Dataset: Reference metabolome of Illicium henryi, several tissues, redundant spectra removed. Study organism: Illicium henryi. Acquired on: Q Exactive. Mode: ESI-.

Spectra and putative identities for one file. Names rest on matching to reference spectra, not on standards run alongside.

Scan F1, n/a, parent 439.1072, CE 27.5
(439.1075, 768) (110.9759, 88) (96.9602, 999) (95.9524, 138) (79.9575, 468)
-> Likely formula C20H24O9S ([M-H]-, ion C20H23O9S-).
Possible structures for C20H24O9S [M-H]- (probability): COc1cc(CC2COC(c3ccc(O)c(OC)c3)C2COS(=O)(=O)O)ccc1O (in silico), p=0.13; COc1cc(C2c3cc(O)c(OC)cc3CC(CO)C2COS(=O)(=O)O)ccc1O, p=0.05; none of these, p=0.82
Assigned peaks: 96.9602: HO4S-; 110.9759: CH3O4S-; 439.1075: precursor

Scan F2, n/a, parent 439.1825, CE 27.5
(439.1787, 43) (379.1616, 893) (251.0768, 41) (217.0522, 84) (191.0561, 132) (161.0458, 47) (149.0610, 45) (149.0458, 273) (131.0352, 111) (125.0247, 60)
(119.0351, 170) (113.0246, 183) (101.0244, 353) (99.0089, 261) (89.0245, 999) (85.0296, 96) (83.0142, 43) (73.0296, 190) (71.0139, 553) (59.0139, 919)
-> The ion is C18H31O12-.
Assigned peaks: 59.0139: C2H3O2-; 71.0139: C3H3O2-; 73.0296: C3H5O2-; 83.0142: C4H3O2-; 85.0296: C4H5O2-; 89.0245: C3H5O3-; 99.0089: C4H3O3-; 101.0244: C4H5O3-; 113.0246: C5H5O3-; 119.0351: C4H7O4-; 125.0247: C6H5O3-; 131.0352: C5H7O4-; 149.0458: C5H9O5-; 149.0610: C9H9O2-; 161.0458: C6H9O5-; 191.0561: C7H11O6-; 251.0768: C9H15O8-; 379.1616: C16H27O10- loss of C2H4O2; 439.1787: precursor

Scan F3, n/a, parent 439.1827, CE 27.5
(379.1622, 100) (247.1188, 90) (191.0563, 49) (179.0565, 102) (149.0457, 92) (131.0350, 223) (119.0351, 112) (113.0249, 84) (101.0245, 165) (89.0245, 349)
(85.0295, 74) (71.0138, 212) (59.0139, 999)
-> The ion is C18H31O12-.
Assigned peaks: 59.0139: C2H3O2-; 71.0138: C3H3O2-; 85.0295: C4H5O2-; 89.0245: C3H5O3-; 101.0245: C4H5O3-; 113.0249: C5H5O3-; 119.0351: C4H7O4-; 131.0350: C5H7O4-; 149.0457: C5H9O5-; 179.0565: C6H11O6-; 191.0563: C7H11O6-; 247.1188: C11H19O6-; 379.1622: C16H27O10- loss of C2H4O2

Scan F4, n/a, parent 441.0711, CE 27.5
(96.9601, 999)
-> Formula only (level 4): ion C15H21O13S-; adduct uncertain.
Assigned peaks: 96.9601: HO4S-

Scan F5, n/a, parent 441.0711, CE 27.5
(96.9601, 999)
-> Level 4: C15H21O13S-.
Assigned peaks: 96.9601: HO4S-

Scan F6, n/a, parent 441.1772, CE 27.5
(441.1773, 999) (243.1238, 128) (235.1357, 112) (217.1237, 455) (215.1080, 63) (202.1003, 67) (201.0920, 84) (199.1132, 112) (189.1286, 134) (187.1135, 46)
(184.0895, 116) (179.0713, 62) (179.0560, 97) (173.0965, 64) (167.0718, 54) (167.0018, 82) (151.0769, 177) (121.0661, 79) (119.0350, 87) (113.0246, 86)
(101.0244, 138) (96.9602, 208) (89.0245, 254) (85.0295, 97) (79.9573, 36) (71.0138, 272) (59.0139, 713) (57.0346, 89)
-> Likely formula C21H30O10 ([M-H]-, ion C21H29O10-).
Assigned peaks: 57.0346: C3H5O-; 59.0139: C2H3O2-; 71.0138: C3H3O2-; 85.0295: C4H5O2-; 89.0245: C3H5O3-; 101.0244: C4H5O3-; 113.0246: C5H5O3-; 119.0350: C4H7O4-; 121.0661: C8H9O-; 151.0769: C9H11O2-; 167.0718: C9H11O3-; 173.0965: C12H13O-; 179.0560: C6H11O6-; 179.0713: C10H11O3-; 184.0895: C13H12O-•; 187.1135: C13H15O-; 189.1286: C13H17O-; 199.1132: C14H15O-; 201.0920: C13H13O2-; 215.1080: C14H15O2-; 217.1237: C14H17O2-; 243.1238: C12H19O5-; 441.1773: precursor

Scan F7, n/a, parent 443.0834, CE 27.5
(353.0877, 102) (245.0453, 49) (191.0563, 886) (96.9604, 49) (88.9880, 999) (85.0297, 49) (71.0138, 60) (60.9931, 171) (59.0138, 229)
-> Best ion formula, uncertain: C18H19O13-.
Assigned peaks: 59.0138: C2H3O2-; 60.9931: CHO3-; 71.0138: C3H3O2-; 85.0297: C4H5O2-; 88.9880: C2HO4-; 191.0563: C7H11O6-; 245.0453: C13H9O5-; 353.0877: C16H17O9- loss of C2H2O4

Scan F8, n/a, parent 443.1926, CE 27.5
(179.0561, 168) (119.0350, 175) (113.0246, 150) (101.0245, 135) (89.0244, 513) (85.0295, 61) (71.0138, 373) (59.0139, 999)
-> Likely formula C21H32O10 ([M-H]-, ion C21H31O10-). Class: Prenol lipids.
Possible structures for C21H32O10 [M-H]- (probability): dihydrophaseic acid 4-O-glucoside, CC(C=CC1(O)C2(C)COC1(C)CC(OC1OC(CO)C(O)C(O)C1O)C2)=CC(=O)O, p=0.16; none of these, p=0.84
Assigned peaks: 59.0139: C2H3O2-; 71.0138: C3H3O2-; 85.0295: C4H5O2-; 89.0244: C3H5O3-; 101.0245: C4H5O3-; 113.0246: C5H5O3-; 119.0350: C4H7O4-; 179.0561: C6H11O6-

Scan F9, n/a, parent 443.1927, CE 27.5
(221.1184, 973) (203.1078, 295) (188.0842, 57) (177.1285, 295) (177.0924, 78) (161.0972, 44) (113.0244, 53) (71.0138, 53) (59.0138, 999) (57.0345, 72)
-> The ion is C21H31O10-.
Assigned peaks: 57.0345: C3H5O-; 59.0138: C2H3O2-; 71.0138: C3H3O2-; 113.0244: C5H5O3-; 161.0972: C11H13O-; 177.0924: C11H13O2-; 177.1285: C12H17O-; 203.1078: C13H15O2-; 221.1184: C13H17O3-

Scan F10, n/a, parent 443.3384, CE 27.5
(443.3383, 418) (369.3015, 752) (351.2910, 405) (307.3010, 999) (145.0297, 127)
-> The ion is C25H47O6-.
Assigned peaks: 145.0297: C9H5O2-; 307.3010: C21H39O-; 351.2910: C22H39O3- loss of C3H8O3; 369.3015: C22H41O4- loss of C3H6O2; 443.3383: precursor

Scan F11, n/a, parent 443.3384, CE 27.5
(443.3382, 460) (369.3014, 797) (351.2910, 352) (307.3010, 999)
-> The ion is C25H47O6-.
Assigned peaks: 307.3010: C21H39O-; 351.2910: C22H39O3- loss of C3H8O3; 369.3014: C22H41O4- loss of C3H6O2; 443.3382: precursor

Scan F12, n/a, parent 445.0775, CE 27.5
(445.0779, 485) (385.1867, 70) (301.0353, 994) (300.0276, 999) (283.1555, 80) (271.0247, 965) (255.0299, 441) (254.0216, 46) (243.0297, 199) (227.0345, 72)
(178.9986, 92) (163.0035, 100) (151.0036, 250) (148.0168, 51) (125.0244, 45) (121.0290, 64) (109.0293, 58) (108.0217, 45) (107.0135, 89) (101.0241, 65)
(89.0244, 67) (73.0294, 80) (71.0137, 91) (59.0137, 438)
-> Likely formula C21H18O11 ([M-H]-, ion C21H17O11-).
Assigned peaks: 59.0137: C2H3O2-; 71.0137: C3H3O2-; 73.0294: C3H5O2-; 89.0244: C3H5O3-; 101.0241: C4H5O3-; 109.0293: C6H5O2-; 121.0290: C7H5O2-; 125.0244: C6H5O3-; 227.0345: C13H7O4-; 243.0297: C13H7O5-; 300.0276: C15H8O7-•; 301.0353: C15H9O7-; 445.0779: precursor

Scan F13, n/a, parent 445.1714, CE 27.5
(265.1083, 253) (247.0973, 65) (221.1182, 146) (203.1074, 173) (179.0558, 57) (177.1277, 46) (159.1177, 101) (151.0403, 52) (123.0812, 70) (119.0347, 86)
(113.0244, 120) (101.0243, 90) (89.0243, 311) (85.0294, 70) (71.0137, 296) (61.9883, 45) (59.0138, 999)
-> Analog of 12:4+3O fatty acyl hexoside (O=C(O)CC1CCC(=O)C1CC=CCCOC1OC(CO)C(O)C(O)C1O); mass difference +58.0055, +C2H2O2. Formula C20H30O11, [M-H]-. Treat the relationship as a lead only.
Assigned peaks: 59.0138: C2H3O2-; 71.0137: C3H3O2-; 85.0294: C4H5O2-; 89.0243: C3H5O3-; 101.0243: C4H5O3-; 113.0244: C5H5O3-; 119.0347: C4H7O4-; 221.1182: C13H17O3-; 265.1083: C14H17O5-

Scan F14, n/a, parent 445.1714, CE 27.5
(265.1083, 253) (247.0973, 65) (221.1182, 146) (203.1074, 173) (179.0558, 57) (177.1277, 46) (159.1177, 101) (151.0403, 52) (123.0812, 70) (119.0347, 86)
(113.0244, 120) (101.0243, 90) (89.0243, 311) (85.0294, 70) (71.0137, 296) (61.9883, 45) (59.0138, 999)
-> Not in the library, but it fragments like 12:4+3O fatty acyl hexoside (O=C(O)CC1CCC(=O)C1CC=CCCOC1OC(CO)C(O)C(O)C1O) offset by +58.0055 = +C2H2O2. So [M-H]- of C20H30O11. Treat the relationship as a lead only.
Assigned peaks: 59.0138: C2H3O2-; 71.0137: C3H3O2-; 85.0294: C4H5O2-; 89.0243: C3H5O3-; 101.0243: C4H5O3-; 113.0244: C5H5O3-; 119.0347: C4H7O4-; 221.1182: C13H17O3-; 265.1083: C14H17O5-

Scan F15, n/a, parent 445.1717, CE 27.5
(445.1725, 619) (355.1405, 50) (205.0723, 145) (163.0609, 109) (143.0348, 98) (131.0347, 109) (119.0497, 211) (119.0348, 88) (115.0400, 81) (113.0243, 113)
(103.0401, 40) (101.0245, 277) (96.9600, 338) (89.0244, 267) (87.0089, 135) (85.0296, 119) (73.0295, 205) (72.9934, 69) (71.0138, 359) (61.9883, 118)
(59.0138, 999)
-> The ion is C20H29O11-.
Assigned peaks: 59.0138: C2H3O2-; 71.0138: C3H3O2-; 72.9934: C2HO3-; 73.0295: C3H5O2-; 85.0296: C4H5O2-; 87.0089: C3H3O3-; 89.0244: C3H5O3-; 101.0245: C4H5O3-; 103.0401: C4H7O3-; 113.0243: C5H5O3-; 115.0400: C5H7O3-; 119.0348: C4H7O4-; 119.0497: C8H7O-; 131.0347: C5H7O4-; 143.0348: C6H7O4-; 163.0609: C6H11O5-; 205.0723: C8H13O6-; 355.1405: C17H23O8- loss of C3H6O3; 445.1725: precursor

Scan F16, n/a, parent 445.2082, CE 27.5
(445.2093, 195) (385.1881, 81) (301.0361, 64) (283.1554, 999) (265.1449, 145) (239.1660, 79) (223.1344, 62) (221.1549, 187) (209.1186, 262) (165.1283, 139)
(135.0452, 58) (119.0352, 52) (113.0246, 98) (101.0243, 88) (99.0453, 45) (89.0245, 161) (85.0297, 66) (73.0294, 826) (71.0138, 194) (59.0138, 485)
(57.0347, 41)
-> Likely formula C21H34O10 ([M-H]-, ion C21H33O10-).
Assigned peaks: 57.0347: C3H5O-; 59.0138: C2H3O2-; 71.0138: C3H3O2-; 73.0294: C3H5O2-; 85.0297: C4H5O2-; 89.0245: C3H5O3-; 99.0453: C5H7O2-; 101.0243: C4H5O3-; 113.0246: C5H5O3-; 119.0352: C4H7O4-; 135.0452: C8H7O2-; 165.1283: C11H17O-; 209.1186: C12H17O3-; 221.1549: C14H21O2-; 223.1344: C13H19O3-; 239.1660: C14H23O3-; 265.1449: C15H21O4-; 283.1554: C15H23O5-; 385.1881: C19H29O8- loss of C2H4O2; 445.2093: precursor

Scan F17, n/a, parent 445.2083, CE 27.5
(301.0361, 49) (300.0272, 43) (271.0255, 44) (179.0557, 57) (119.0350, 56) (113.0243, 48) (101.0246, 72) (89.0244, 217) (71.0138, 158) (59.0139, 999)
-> Likely formula C21H34O10 ([M-H]-, ion C21H33O10-). Class: Prenol lipids.
Possible structures (probability): CC(C=CC1(O)C(C)(C)CC(OC2OC(CO)C(O)C(O)C2O)CC1(C)O)=CC(=O)O as [M-H]-, p=0.05; CC(=O)C=CC=C1C(C)(C)CC(OC2OC(CO)C(O)C(O)C2O)CC1(C)O as [M+HCOO]-, p=0.04; CC(=CCC(COC1OC(CO)C(O)C(O)C1O)C(C)C(=O)O)CC1CC(C)C(=O)O1 as [M-H]-, p=0.03; none of these, p=0.88
Assigned peaks: 59.0139: C2H3O2-; 71.0138: C3H3O2-; 89.0244: C3H5O3-; 101.0246: C4H5O3-; 113.0243: C5H5O3-; 119.0350: C4H7O4-; 179.0557: C6H11O6-

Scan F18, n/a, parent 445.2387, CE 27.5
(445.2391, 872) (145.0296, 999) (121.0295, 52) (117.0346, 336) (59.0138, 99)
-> Likely formula C29H34O4 ([M-H]-, ion C29H33O4-).
Assigned peaks: 59.0138: C2H3O2-; 117.0346: C8H5O-; 121.0295: C7H5O2-; 145.0296: C9H5O2-; 445.2391: precursor

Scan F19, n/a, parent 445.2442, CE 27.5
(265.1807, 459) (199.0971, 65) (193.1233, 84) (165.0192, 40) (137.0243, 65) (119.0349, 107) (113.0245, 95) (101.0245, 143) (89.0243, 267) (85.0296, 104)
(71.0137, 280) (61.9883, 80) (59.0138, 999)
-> Best ion formula, uncertain: C22H37O9-.
Assigned peaks: 59.0138: C2H3O2-; 71.0137: C3H3O2-; 85.0296: C4H5O2-; 89.0243: C3H5O3-; 101.0245: C4H5O3-; 113.0245: C5H5O3-; 119.0349: C4H7O4-; 137.0243: C7H5O3-; 165.0192: C8H5O4-; 193.1233: C12H17O2-; 199.0971: C10H15O4-; 265.1807: C16H25O3-

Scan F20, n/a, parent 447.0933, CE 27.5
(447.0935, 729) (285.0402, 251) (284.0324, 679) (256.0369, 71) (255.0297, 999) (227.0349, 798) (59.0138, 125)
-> [M-H]- of Kaempferol-3-O-glucoside (C21H20O11); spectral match. O=c1c(OC2OC(CO)C(O)C(O)C2O)c(-c2ccc(O)cc2)oc2cc(O)cc(O)c12 Regioisomers cannot be ruled out by MS2.
Assigned peaks: 227.0349: C13H7O4-; 284.0324: C15H8O6-•; 285.0402: C15H9O6-; 447.0935: precursor
